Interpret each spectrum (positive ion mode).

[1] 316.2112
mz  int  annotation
85.028  1.000  C4H5O2+
316.210  0.776  C16H30NO5+ (precursor)
137.096  0.202  C9H13O+ loss of C7H17NO4
60.081  0.161  C3H10N+
239.127  0.146  C13H19O4+ loss of C3H11NO
119.086  0.100  C9H11+ loss of C7H19NO5
211.096  0.083
95.085  0.073  C7H11+
102.091  0.067  C5H12NO+
93.070  0.059  C7H9+
137.060  0.051  C8H9O2+ loss of C8H21NO3
144.102  0.044  C7H14NO2+ loss of C9H16O3
155.107  0.035
109.101  0.034
86.032  0.033
70.065  0.032
109.065  0.031
299.102  0.026
257.102  0.025
127.075  0.021
103.039  0.021
81.070  0.020
157.050  0.020
114.066  0.017
198.075  0.017
170.081  0.016
123.117  0.015
116.070  0.013
195.091  0.013
149.059  0.013
61.040  0.012
Call: Fragments are those of a acylcarnitine. Mass fits CAR 9:1;O, C16H29NO5, as [M+H]+. Eluted at 2.1 min.

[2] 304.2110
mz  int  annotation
85.028  1.000  C4H5O2+
304.211  0.503  C15H30NO5+ (precursor)
143.107  0.204  C8H15O2+ loss of C7H15NO3
125.096  0.203  C8H13O+ loss of C7H17NO4
97.101  0.182  C7H13+
60.081  0.177  C3H10N+
172.043  0.143
227.128  0.083  C12H19O4+ loss of C3H11NO
203.055  0.078
83.086  0.065  C6H11+
95.085  0.060  C7H11+
86.032  0.057
103.039  0.054  C4H7O3+
215.085  0.051
141.091  0.047  C8H13O2+ loss of C7H17NO3
113.096  0.047  C7H13O+ loss of C8H17NO4
144.101  0.043  C7H14NO2+ loss of C8H16O3
142.094  0.043
197.074  0.039
55.055  0.039
173.046  0.038
86.096  0.038
114.099  0.037
130.050  0.034
216.088  0.034
96.089  0.033
191.107  0.032
158.117  0.030
261.090  0.028
257.095  0.028
81.070  0.027
129.055  0.026
84.044  0.025
285.123  0.025
262.989  0.025
88.039  0.023
Call: Fragments are those of a acylcarnitine. Mass fits CAR 8:0;O, C15H29NO5, as [M+H]+. Eluted at 2.1 min.

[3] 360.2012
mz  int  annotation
167.107  1.000  C10H15O2+ loss of C7H15NO5
360.201  0.353  C17H30NO7+ (precursor)
85.028  0.278  C4H5O2+
149.096  0.240  C10H13O+
185.117  0.234  C10H17O3+ loss of C7H13NO4
184.037  0.211  C8H8O5+•
111.080  0.202  C7H11O+
139.075  0.151  C8H11O2+
93.070  0.131  C7H9+
109.065  0.129  C7H9O+
121.101  0.106  C9H13+
241.107  0.084  C12H17O5+ loss of C5H13NO2
114.066  0.073
163.075  0.066  C10H11O2+ loss of C7H19NO5
75.044  0.061  C3H7O2+
131.085  0.061  C10H11+
141.018  0.057  C6H5O4+
60.081  0.056  C3H10N+
135.080  0.053  C9H11O+
121.065  0.051  C8H9O+
70.065  0.047  C4H8N+
144.102  0.046  C7H14NO2+
183.065  0.045  C9H11O4+ loss of C8H19NO3
183.099  0.039
284.149  0.038
107.049  0.038
165.055  0.037
275.070  0.036
199.097  0.035
198.076  0.035
81.070  0.032
117.070  0.030
149.060  0.030
153.091  0.029
91.054  0.019
181.085  0.018
Call: Ion formula C17H30NO7+; adduct and structure open. Class: Fatty Acyls. Eluted at 2.1 min.

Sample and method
Species: Homo sapiens
Acquired on: Q Exactive
Sample metadata: method: C18 RP-UHPLC, positive mode, Q Exactive; clinical group: type 1 diabetes, overweight; material: urine
Title: IIN - Seed Urine Data
MassIVE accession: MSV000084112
